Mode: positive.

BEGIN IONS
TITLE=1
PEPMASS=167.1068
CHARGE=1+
81.070 18 C6H9+ (C4H6O2 lost)
84.960 19
93.070 17 C7H9+ (C3H6O2 lost)
107.086 41 C8H11+ (C2H4O2 lost)
109.065 100 C7H9O+ (C3H6O lost)
121.101 21 C9H13+ (CH2O2 lost)
149.096 31 C10H13O+ (H2O lost)
152.062 46
165.070 48
167.106 31 precursor
END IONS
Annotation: Ion formula C10H15O2+; adduct and structure open. Estimated probability 1.00. tR 205 s.

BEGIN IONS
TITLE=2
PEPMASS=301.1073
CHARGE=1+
107.049 20 C7H7O+ (C10H10O4 lost)
123.044 13 C7H7O2+ (C10H10O3 lost)
124.052 23 C7H8O2+•
177.055 11 C10H9O3+ (C7H8O2 lost)
181.065 19 C13H9O+ (C4H8O4 lost)
213.091 13 C14H13O2+ (C3H4O3 lost)
226.063 14 C14H10O3+•
241.086 19 C15H13O3+ (C2H4O2 lost)
269.081 13 C16H13O4+ (CH4O lost)
301.107 100 precursor
END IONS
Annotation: Likely formula C17H16O5 ([M+H]+, ion C17H17O5+). Estimated probability 0.75. tR 208 s.

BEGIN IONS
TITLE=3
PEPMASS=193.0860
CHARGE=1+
95.049 7 C6H7O+ (C5H6O2 lost)
105.034 100 C7H5O+ (C4H8O2 lost)
105.070 42 C8H9+ (C3H4O3 lost)
107.085 8 C8H11+ (C3H2O3 lost)
133.065 44 C9H9O+ (C2H4O2 lost)
133.101 11
135.081 8 C9H11O+ (C2H2O2 lost)
135.117 7
161.060 72 C10H9O2+ (CH4O lost)
193.086 24 precursor
END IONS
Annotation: Ion formula C11H13O3+; adduct and structure open. Estimated probability 1.00. tR 209 s.

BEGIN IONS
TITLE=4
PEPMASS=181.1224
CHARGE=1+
71.050 37 C4H7O+ (C7H10O lost)
85.029 100 C4H5O2+ (C7H12 lost)
93.070 46 C7H9+ (C4H8O2 lost)
107.086 25 C8H11+ (C3H6O2 lost)
121.065 43 C8H9O+ (C3H8O lost)
121.101 35 C9H13+ (C2H4O2 lost)
123.081 63
135.117 27 C10H15+ (CH2O2 lost)
149.060 40
181.122 37 precursor
END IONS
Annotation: Ion formula C11H17O2+; adduct and structure open. Estimated probability 1.00. tR 211 s.

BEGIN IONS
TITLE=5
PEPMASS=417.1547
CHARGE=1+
131.049 11 C9H7O+
163.076 12 C10H11O2+
167.071 100 C9H11O3+
173.060 21 C11H9O2+
181.050 81 C9H9O4+
191.071 64 C11H11O3+
233.081 11 C13H13O4+ (C9H12O4 lost)
235.097 7 C13H15O4+ (C9H10O4 lost)
387.145 7 C21H23O7+ (CH2O lost)
417.151 15 precursor
END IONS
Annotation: Ion formula C22H25O8+; adduct and structure open. Estimated probability 1.00. tR 212 s.

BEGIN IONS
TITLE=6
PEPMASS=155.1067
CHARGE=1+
55.055 21 C4H7+ (C5H8O2 lost)
67.055 40 C5H7+ (C4H8O2 lost)
71.050 21 C4H7O+ (C5H8O lost)
71.086 41 C5H11+ (C4H4O2 lost)
85.029 30 C4H5O2+ (C5H10 lost)
93.070 19 C7H9+ (C2H6O2 lost)
95.049 11 C6H7O+ (C3H8O lost)
95.086 100 C7H11+ (C2H4O2 lost)
99.081 17 C6H11O+ (C3H4O lost)
109.101 42 C8H13+ (CH2O2 lost)
END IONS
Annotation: Ion formula C9H15O2+; adduct and structure open. Estimated probability 1.00. tR 212 s.

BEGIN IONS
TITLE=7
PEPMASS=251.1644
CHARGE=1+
85.065 33 C5H9O+ (C10H14O2 lost)
93.070 100 C7H9+ (C8H14O3 lost)
99.044 40 C5H7O2+ (C10H16O lost)
107.086 28 C8H11+ (C7H12O3 lost)
109.065 28 C7H9O+ (C8H14O2 lost)
123.081 41
133.101 90 C10H13+ (C5H10O3 lost)
151.112 48 C10H15O+ (C5H8O2 lost)
233.154 31 C15H21O2+ (H2O lost)
251.164 50 precursor
END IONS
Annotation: Ion formula C15H23O3+; adduct and structure open. Estimated probability 1.00. tR 212 s.

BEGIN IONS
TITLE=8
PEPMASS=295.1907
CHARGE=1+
93.070 10 C7H9+
95.086 12 C7H11+
121.101 13 C9H13+ (C8H14O4 lost)
125.060 20 C7H9O2+ (C10H18O2 lost)
127.112 18 C8H15O+ (C9H12O3 lost)
163.112 14 C11H15O+ (C6H12O3 lost)
181.123 10 C11H17O2+ (C6H10O2 lost)
191.107 13 C12H15O2+ (C5H12O2 lost)
209.117 100 C12H17O3+ (C5H10O lost)
277.180 15 C17H25O3+ (H2O lost)
END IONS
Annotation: Ion formula C17H27O4+; adduct and structure open. Estimated probability 1.00. tR 213 s.

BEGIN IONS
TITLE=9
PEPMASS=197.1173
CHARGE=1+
67.055 20 C5H7+ (C6H10O3 lost)
81.070 19 C6H9+ (C5H8O3 lost)
95.086 21 C7H11+ (C4H6O3 lost)
105.070 44 C8H9+ (C3H8O3 lost)
107.086 22 C8H11+ (C3H6O3 lost)
109.101 34 C8H13+ (C3H4O3 lost)
123.081 100
133.101 28 C10H13+ (CH2O2 + H2O lost)
137.060 22 C8H9O2+ (C3H8O lost)
151.076 70 C9H11O2+ (C2H6O lost)
END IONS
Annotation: Ion formula C11H17O3+; adduct and structure open. Estimated probability 1.00. tR 214 s.

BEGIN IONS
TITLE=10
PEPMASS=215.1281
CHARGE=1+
81.070 16 C6H9+ (C5H10O4 lost)
95.086 83 C7H11+ (C4H8O4 lost)
99.080 12 C6H11O+ (C5H8O3 lost)
123.080 100
141.092 17 C8H13O2+ (C3H6O2 lost)
151.076 73 C9H11O2+ (C2H8O2 lost)
157.101 13
159.102 12 C8H15O3+ (C3H4O lost)
197.116 10
215.127 13 precursor
END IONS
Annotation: Likely formula C11H18O4 ([M+H]+, ion C11H19O4+). Estimated probability 0.83. tR 216 s.

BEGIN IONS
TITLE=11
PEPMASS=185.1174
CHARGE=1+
55.055 40 C4H7+ (C6H10O3 lost)
69.070 23 C5H9+ (C5H8O3 lost)
79.054 6 C6H7+ (C4H10O3 lost)
83.086 100 C6H11+ (C4H6O3 lost)
93.070 10 C7H9+ (C3H8O3 lost)
95.086 6 C7H11+ (C3H6O3 lost)
111.081 33 C7H11O+ (C3H6O2 lost)
121.065 6 C8H9O+ (C2H8O2 lost)
139.076 7 C8H11O2+ (C2H6O lost)
157.086 6 C8H13O3+ (C2H4 lost)
END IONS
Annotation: Ion formula C10H17O3+; adduct and structure open. Estimated probability 1.00. tR 219 s.
Possible structures for C10H18O4 [M+H-H2O]+ (probability): 37% 8-ethoxy-8-oxooctanoic acid, CCOC(=O)CCCCCCC(=O)O; 6% Sebacic acid, O=C(O)CCCCCCCCC(=O)O; 57% none of these

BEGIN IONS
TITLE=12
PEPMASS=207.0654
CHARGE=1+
91.054 10 C7H7+ (C4H4O4 lost)
119.049 25 C8H7O+ (C3H4O3 lost)
136.052 10 C8H8O2+•
147.044 30 C9H7O2+ (C2H4O2 lost)
149.060 6 C9H9O2+ (C2H2O2 lost)
151.076 18 C9H11O2+ (C2O2 lost)
164.047 31 C9H8O3+•
179.070 37 C10H11O3+ (CO lost)
192.042 12 C10H8O4+•
207.065 100 precursor
END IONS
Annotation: Level 3: related to the [M+H-H2O]+ ion of 3,4-Dimethoxycinnamic acid, COc1ccc(C=CC(=O)O)cc1OC, with +O (+15.9949 Da). Ion formula C11H11O4+. The link is tentative. tR 222 s.

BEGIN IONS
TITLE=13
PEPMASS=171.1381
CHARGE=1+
55.055 46 C4H7+ (C6H12O2 lost)
69.070 18 C5H9+ (C5H10O2 lost)
79.054 13 C6H7+ (C4H12O2 lost)
83.086 47 C6H11+ (C4H8O2 lost)
97.101 100 C7H13+ (C3H6O2 lost)
100.112 98
107.086 28 C8H11+ (C2H8O2 lost)
111.080 20 C7H11O+ (C3H8O lost)
125.096 66 C8H13O+ (C2H6O lost)
142.147 40
END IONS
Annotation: Ion formula C10H19O2+; adduct and structure open. Estimated probability 1.00. tR 223 s.

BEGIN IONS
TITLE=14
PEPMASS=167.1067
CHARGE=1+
79.054 25 C6H7+ (C4H8O2 lost)
81.070 28 C6H9+ (C4H6O2 lost)
84.960 41
85.065 35 C5H9O+ (C5H6O lost)
107.086 100 C8H11+ (C2H4O2 lost)
109.065 46 C7H9O+ (C3H6O lost)
121.101 36 C9H13+ (CH2O2 lost)
123.044 28 C7H7O2+ (C3H8 lost)
149.096 28 C10H13O+ (H2O lost)
167.107 98 precursor
END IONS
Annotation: Ion formula C10H15O2+; adduct and structure open. Estimated probability 1.00. tR 225 s.

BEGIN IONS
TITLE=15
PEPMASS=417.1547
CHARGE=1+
131.049 7 C9H7O+
163.075 6 C10H11O2+
167.071 100 C9H11O3+
173.060 20 C11H9O2+
181.050 66 C9H9O4+
191.070 47 C11H11O3+
207.066 5 C11H11O4+
233.081 7 C13H13O4+ (C9H12O4 lost)
387.143 8 C21H23O7+ (CH2O lost)
417.154 9 precursor
END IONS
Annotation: Ion formula C22H25O8+; adduct and structure open. Class: Furanoid lignans. Estimated probability 1.00. tR 228 s.

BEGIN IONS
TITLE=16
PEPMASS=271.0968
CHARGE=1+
109.102 14
119.050 11 C8H7O+ (C8H8O3 lost)
153.070 16 C12H9+ (C4H6O4 lost)
155.086 14 C12H11+ (C4H4O4 lost)
165.070 48 C13H9+ (C3H6O4 lost)
183.081 46 C13H11O+ (C3H4O3 lost)
193.066 18 C14H9O+ (C2H6O3 lost)
211.075 55 C14H11O2+ (C2H4O2 lost)
221.062 22
271.097 100 precursor
END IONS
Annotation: Likely formula C16H14O4 ([M+H]+, ion C16H15O4+). Estimated probability 0.92. tR 233 s.
Possible structures for C16H14O4 [M+H]+ (probability): 12% COc1cc(C=Cc2ccc(O)c(C=O)c2)ccc1O; 5% COc1cc(C=Cc2ccc(O)cc2)cc(C=O)c1O (in silico); 83% none of these

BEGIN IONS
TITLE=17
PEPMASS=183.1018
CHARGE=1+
95.049 100 C6H7O+ (C4H8O2 lost)
95.086 34 C7H11+ (C3H4O3 lost)
97.065 22 C6H9O+ (C4H6O2 lost)
123.044 80 C7H7O2+ (C3H8O lost)
123.081 52
125.060 38 C7H9O2+ (C3H6O lost)
137.096 33 C9H13O+ (CH2O2 lost)
155.070 26 C8H11O3+ (C2H4 lost)
165.091 43 C10H13O2+ (H2O lost)
183.102 23 precursor
END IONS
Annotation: Ion formula C10H15O3+; adduct and structure open. Estimated probability 1.00. tR 234 s.

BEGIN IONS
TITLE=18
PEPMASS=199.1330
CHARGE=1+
57.034 6 C3H5O+ (C8H14O2 lost)
79.054 26 C6H7+ (C5H12O3 lost)
91.054 10 C7H7+ (C4H12O3 lost)
93.070 100 C7H9+ (C4H10O3 lost)
107.086 69 C8H11+ (C3H8O3 lost)
111.080 8 C7H11O+ (C4H8O2 lost)
117.070 6 C9H9+ (C2H10O3 lost)
125.096 15 C8H13O+ (C3H6O2 lost)
135.080 65 C9H11O+ (C2H8O2 lost)
153.091 12 C9H13O2+ (C2H6O lost)
END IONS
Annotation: Ion formula C11H19O3+; adduct and structure open. Estimated probability 1.00. tR 238 s.

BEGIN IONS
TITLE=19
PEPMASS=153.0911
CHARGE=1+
79.055 39 C6H7+ (C3H6O2 lost)
93.070 100 C7H9+ (C2H4O2 lost)
95.049 20 C6H7O+ (C3H6O lost)
107.086 53 C8H11+ (CH2O2 lost)
111.044 25 C6H7O2+ (C3H6 lost)
111.081 30 C7H11O+ (C2H2O lost)
125.060 17 C7H9O2+ (C2H4 lost)
125.096 27 C8H13O+ (CO lost)
135.081 44 C9H11O+ (H2O lost)
153.091 25 precursor
END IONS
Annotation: Ion formula C9H13O2+; adduct and structure open. Estimated probability 1.00. tR 238 s.

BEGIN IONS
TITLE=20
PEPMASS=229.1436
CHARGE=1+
57.034 9 C3H5O+ (C9H16O3 lost)
67.055 53 C5H7+ (C7H14O4 lost)
81.070 6 C6H9+ (C6H12O4 lost)
95.086 8 C7H11+ (C5H10O4 lost)
109.101 100 C8H13+ (C4H8O4 lost)
119.086 9 C9H11+ (C3H10O4 lost)
137.096 6 C9H13O+ (C3H8O3 lost)
155.107 17 C9H15O2+ (C3H6O2 lost)
173.117 26 C9H17O3+ (C3H4O lost)
229.144 41 precursor
END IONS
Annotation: Likely formula C12H20O4 ([M+H]+, ion C12H21O4+). Estimated probability 0.96. tR 239 s.

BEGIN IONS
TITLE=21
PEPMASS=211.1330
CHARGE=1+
81.034 100 C5H5O+ (C7H14O2 lost)
83.049 40 C5H7O+ (C7H12O2 lost)
83.086 54 C6H11+ (C6H8O3 lost)
95.049 42 C6H7O+ (C6H12O2 lost)
133.101 30 C10H13+ (C2H6O3 lost)
153.091 35 C9H13O2+ (C3H6O lost)
157.102 29 C12H13+ (3 H2O lost)
175.112 37 C12H15O+ (2 H2O lost)
193.123 71 C12H17O2+ (H2O lost)
211.132 37 precursor
END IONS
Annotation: Ion formula C12H19O3+; adduct and structure open. Estimated probability 1.00. tR 242 s.

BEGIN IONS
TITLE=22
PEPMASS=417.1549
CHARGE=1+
99.044 14 C5H7O2+
109.101 12 C8H13+
125.096 10 C8H13O+
131.049 7 C9H7O+
167.071 100 C9H11O3+
173.060 13 C11H9O2+
181.050 61 C9H9O4+
191.071 40 C11H11O3+
245.139 8
417.155 12 precursor
END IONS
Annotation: Ion formula C22H25O8+; adduct and structure open. Estimated probability 1.00. tR 244 s.

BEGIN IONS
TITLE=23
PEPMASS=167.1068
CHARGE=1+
79.055 28 C6H7+ (C4H8O2 lost)
81.070 23 C6H9+ (C4H6O2 lost)
84.960 97
85.065 33 C5H9O+ (C5H6O lost)
93.070 54 C7H9+ (C3H6O2 lost)
107.086 100 C8H11+ (C2H4O2 lost)
109.065 53 C7H9O+ (C3H6O lost)
121.101 57 C9H13+ (CH2O2 lost)
149.096 35 C10H13O+ (H2O lost)
167.107 44 precursor
END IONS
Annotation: Ion formula C10H15O2+; adduct and structure open. Estimated probability 1.00. tR 245 s.

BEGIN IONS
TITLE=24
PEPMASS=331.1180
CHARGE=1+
81.070 6 C6H9+
137.060 9 C8H9O2+ (C10H10O4 lost)
183.081 13 C13H11O+ (C5H8O5 lost)
211.075 12 C14H11O2+ (C4H8O4 lost)
212.082 6
238.062 6 C15H10O3+•
243.102 5 C15H15O3+ (C3H4O3 lost)
256.074 5 C15H12O4+•
299.093 6
331.118 100 precursor
END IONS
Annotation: Ion formula probably C18H19O6+. Estimated probability 0.89. tR 247 s.

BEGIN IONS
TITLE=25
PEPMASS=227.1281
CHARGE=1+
85.065 6 C5H9O+ (C7H10O3 lost)
95.049 100 C6H7O+ (C6H12O3 lost)
99.044 4 C5H7O2+ (C7H12O2 lost)
107.085 4
109.101 7 C8H13+ (C4H6O4 lost)
123.080 6
125.096 5 C8H13O+ (C4H6O3 lost)
151.112 72 C10H15O+ (C2H4O3 lost)
209.154 13
227.128 8 precursor
END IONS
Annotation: Ion formula C12H19O4+; adduct and structure open. Estimated probability 0.99. tR 247 s.

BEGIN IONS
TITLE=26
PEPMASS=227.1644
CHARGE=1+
85.065 2
93.070 2
95.049 100 C6H7O+ (C7H16O2 lost)
99.044 3
107.086 3
109.101 4 C8H13+ (C5H10O3 lost)
123.081 3
125.096 3
151.112 64 C10H15O+ (C3H8O2 lost)
209.154 10 C13H21O2+ (H2O lost)
END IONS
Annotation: Ion formula C13H23O3+; adduct and structure open. Estimated probability 1.00. tR 248 s.

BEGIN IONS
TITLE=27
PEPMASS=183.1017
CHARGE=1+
93.070 38 C7H9+ (C3H6O3 lost)
95.049 34 C6H7O+ (C4H8O2 lost)
95.086 40 C7H11+ (C3H4O3 lost)
97.065 38 C6H9O+ (C4H6O2 lost)
99.044 33 C5H7O2+ (C5H8O lost)
123.044 38 C7H7O2+ (C3H8O lost)
123.081 70
125.060 100 C7H9O2+ (C3H6O lost)
137.096 58 C9H13O+ (CH2O2 lost)
165.091 83 C10H13O2+ (H2O lost)
END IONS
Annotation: Ion formula C10H15O3+; adduct and structure open. Estimated probability 1.00. tR 251 s.

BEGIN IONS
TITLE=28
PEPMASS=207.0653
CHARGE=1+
91.054 12 C7H7+ (C4H4O4 lost)
119.049 28 C8H7O+ (C3H4O3 lost)
136.052 10 C8H8O2+•
147.044 31 C9H7O2+ (C2H4O2 lost)
149.096 8
151.076 18 C9H11O2+ (C2O2 lost)
164.047 30 C9H8O3+•
179.071 37 C10H11O3+ (CO lost)
192.042 12 C10H8O4+•
207.065 100 precursor
END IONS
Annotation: Likely formula C11H10O4 ([M+H]+, ion C11H11O4+). Estimated probability 0.94. tR 253 s.

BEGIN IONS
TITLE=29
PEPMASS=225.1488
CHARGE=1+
85.065 21 C5H9O+ (C8H12O2 lost)
95.086 29 C7H11+ (C6H10O3 lost)
109.065 45 C7H9O+ (C6H12O2 lost)
113.059 26 C6H9O2+ (C7H12O lost)
139.112 22 C9H15O+ (C4H6O2 lost)
147.117 33 C11H15+ (C2H6O3 lost)
149.096 27 C10H13O+ (C3H8O2 lost)
165.128 100 C11H17O+ (C2H4O2 lost)
167.107 42 C10H15O2+ (C3H6O lost)
207.138 33 C13H19O2+ (H2O lost)
END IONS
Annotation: Ion formula C13H21O3+; adduct and structure open. Estimated probability 1.00. tR 254 s.

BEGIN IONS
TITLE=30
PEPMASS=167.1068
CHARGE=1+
81.070 14 C6H9+ (C4H6O2 lost)
84.960 65
85.065 19 C5H9O+ (C5H6O lost)
93.070 27 C7H9+ (C3H6O2 lost)
107.086 100 C8H11+ (C2H4O2 lost)
109.065 28 C7H9O+ (C3H6O lost)
121.101 32 C9H13+ (CH2O2 lost)
125.096 16 C8H13O+ (C2H2O lost)
149.096 26 C10H13O+ (H2O lost)
167.107 34 precursor
END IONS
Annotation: Ion formula C10H15O2+; adduct and structure open. Estimated probability 1.00. tR 263 s.

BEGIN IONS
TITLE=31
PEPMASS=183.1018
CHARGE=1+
95.049 100 C6H7O+ (C4H8O2 lost)
95.086 62 C7H11+ (C3H4O3 lost)
97.065 35 C6H9O+ (C4H6O2 lost)
99.044 36 C5H7O2+ (C5H8O lost)
113.964 35
123.044 84 C7H7O2+ (C3H8O lost)
123.081 86
125.060 64 C7H9O2+ (C3H6O lost)
137.096 48 C9H13O+ (CH2O2 lost)
165.091 63 C10H13O2+ (H2O lost)
END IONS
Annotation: Ion formula C10H15O3+; adduct and structure open. Estimated probability 1.00. tR 267 s.

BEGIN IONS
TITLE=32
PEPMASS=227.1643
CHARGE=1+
57.070 35 C4H9+ (C9H14O3 lost)
81.070 22 C6H9+ (C7H14O3 lost)
95.086 37 C7H11+ (C6H12O3 lost)
109.101 100 C8H13+ (C5H10O3 lost)
121.101 31 C9H13+ (C4H10O3 lost)
123.080 50
127.112 30 C8H15O+ (C5H8O2 lost)
135.081 21
151.112 41 C10H15O+ (C3H8O2 lost)
209.154 32 C13H21O2+ (H2O lost)
END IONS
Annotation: Likely formula C13H22O3 ([M+H]+, ion C13H23O3+). Estimated probability 0.80. tR 289 s.

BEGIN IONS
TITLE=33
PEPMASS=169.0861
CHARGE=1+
81.070 44 C6H9+ (C3H4O3 lost)
95.086 27 C7H11+ (C2H2O3 lost)
109.029 16 C6H5O2+ (C3H8O lost)
109.065 100 C7H9O+ (C2H4O2 lost)
109.101 12
111.044 41 C6H7O2+ (C3H6O lost)
123.080 46
125.108 12
141.055 35 C7H9O3+ (C2H4 lost)
169.086 17 precursor
END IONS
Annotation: Likely formula C9H12O3 ([M+H]+, ion C9H13O3+). Estimated probability 0.78. tR 300 s.
Possible structures for C9H12O3 [M+H]+ (probability): 24% 3-methyl-2-(3-oxobutyl)-2H-furan-5-one, CC(=O)CCC1OC(=O)C=C1C; 8% CC(=O)CCC1=C(C)COC1=O (in silico); 5% 3,5-dimethyl-5-(2-oxopropyl)furan-2-one, CC(=O)CC1(C)C=C(C)C(=O)O1; 3% 2-(3-oxobutyl)cyclopentane-1,3-dione, CC(=O)CCC1C(=O)CCC1=O; 60% none of these

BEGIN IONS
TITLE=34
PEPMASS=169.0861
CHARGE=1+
81.070 51 C6H9+ (C3H4O3 lost)
95.086 30 C7H11+ (C2H2O3 lost)
109.029 13 C6H5O2+ (C3H8O lost)
109.065 100 C7H9O+ (C2H4O2 lost)
111.044 37 C6H7O2+ (C3H6O lost)
123.081 65
125.107 15
127.075 17 C7H11O2+ (C2H2O lost)
141.055 42 C7H9O3+ (C2H4 lost)
169.086 20 precursor
END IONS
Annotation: Likely formula C9H12O3 ([M+H]+, ion C9H13O3+). Estimated probability 0.78. tR 317 s.
Possible structures for C9H12O3 [M+H]+ (probability): 24% 3-methyl-2-(3-oxobutyl)-2H-furan-5-one, CC(=O)CCC1OC(=O)C=C1C; 8% CC(=O)CCC1=C(C)COC1=O (in silico); 5% 3,5-dimethyl-5-(2-oxopropyl)furan-2-one, CC(=O)CC1(C)C=C(C)C(=O)O1; 3% 2-(3-oxobutyl)cyclopentane-1,3-dione, CC(=O)CCC1C(=O)CCC1=O; 60% none of these

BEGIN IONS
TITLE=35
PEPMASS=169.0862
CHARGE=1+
79.055 8 C6H7+ (C3H6O3 lost)
81.070 37 C6H9+ (C3H4O3 lost)
95.085 20 C7H11+ (C2H2O3 lost)
109.028 11 C6H5O2+ (C3H8O lost)
109.065 100 C7H9O+ (C2H4O2 lost)
111.044 31 C6H7O2+ (C3H6O lost)
123.081 63
127.076 11 C7H11O2+ (C2H2O lost)
141.055 36 C7H9O3+ (C2H4 lost)
169.086 17 precursor
END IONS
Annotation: Likely formula C9H12O3 ([M+H]+, ion C9H13O3+). Estimated probability 0.79. tR 334 s.
Possible structures for C9H12O3 [M+H]+ (probability): 24% 3-methyl-2-(3-oxobutyl)-2H-furan-5-one, CC(=O)CCC1OC(=O)C=C1C; 8% CC(=O)CCC1=C(C)COC1=O (in silico); 5% 3,5-dimethyl-5-(2-oxopropyl)furan-2-one, CC(=O)CC1(C)C=C(C)C(=O)O1; 3% 2-(3-oxobutyl)cyclopentane-1,3-dione, CC(=O)CCC1C(=O)CCC1=O; 60% none of these

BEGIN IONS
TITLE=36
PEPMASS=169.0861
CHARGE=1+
79.054 8 C6H7+ (C3H6O3 lost)
81.070 45 C6H9+ (C3H4O3 lost)
95.086 15 C7H11+ (C2H2O3 lost)
109.065 100 C7H9O+ (C2H4O2 lost)
111.044 31 C6H7O2+ (C3H6O lost)
123.080 51
125.108 11
127.076 13 C7H11O2+ (C2H2O lost)
141.055 27 C7H9O3+ (C2H4 lost)
169.086 12 precursor
END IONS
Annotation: Likely formula C9H12O3 ([M+H]+, ion C9H13O3+). Estimated probability 0.79. tR 351 s.
Possible structures for C9H12O3 [M+H]+ (probability): 24% 3-methyl-2-(3-oxobutyl)-2H-furan-5-one, CC(=O)CCC1OC(=O)C=C1C; 8% CC(=O)CCC1=C(C)COC1=O (in silico); 5% 3,5-dimethyl-5-(2-oxopropyl)furan-2-one, CC(=O)CC1(C)C=C(C)C(=O)O1; 3% 2-(3-oxobutyl)cyclopentane-1,3-dione, CC(=O)CCC1C(=O)CCC1=O; 60% none of these

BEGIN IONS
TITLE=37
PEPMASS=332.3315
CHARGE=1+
58.066 13 C3H8N+
91.054 42 C7H7+
91.890 3
109.065 3
119.085 15 C9H11+
149.060 8
240.269 21 C16H34N+ (C7H8 lost)
278.993 2
332.331 100 precursor
END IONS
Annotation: Ion formula C23H42N+; adduct and structure open. Estimated probability 1.00. tR 358 s.

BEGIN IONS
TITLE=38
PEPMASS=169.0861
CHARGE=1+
69.034 9 C4H5O+ (C5H8O2 lost)
79.055 9 C6H7+ (C3H6O3 lost)
81.070 48 C6H9+ (C3H4O3 lost)
95.086 17 C7H11+ (C2H2O3 lost)
109.065 100 C7H9O+ (C2H4O2 lost)
111.044 31 C6H7O2+ (C3H6O lost)
123.081 48
127.076 14 C7H11O2+ (C2H2O lost)
141.055 25 C7H9O3+ (C2H4 lost)
169.086 23 precursor
END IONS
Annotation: Likely formula C9H12O3 ([M+H]+, ion C9H13O3+). Estimated probability 0.80. tR 366 s.
Possible structures for C9H12O3 [M+H]+ (probability): 24% 3-methyl-2-(3-oxobutyl)-2H-furan-5-one, CC(=O)CCC1OC(=O)C=C1C; 8% CC(=O)CCC1=C(C)COC1=O (in silico); 5% 3,5-dimethyl-5-(2-oxopropyl)furan-2-one, CC(=O)CC1(C)C=C(C)C(=O)O1; 3% 2-(3-oxobutyl)cyclopentane-1,3-dione, CC(=O)CCC1C(=O)CCC1=O; 60% none of these

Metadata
Organism: Homo sapiens
Acquired on: Q Exactive
Material: skin swab
Study: Pharm vs Control Skin study
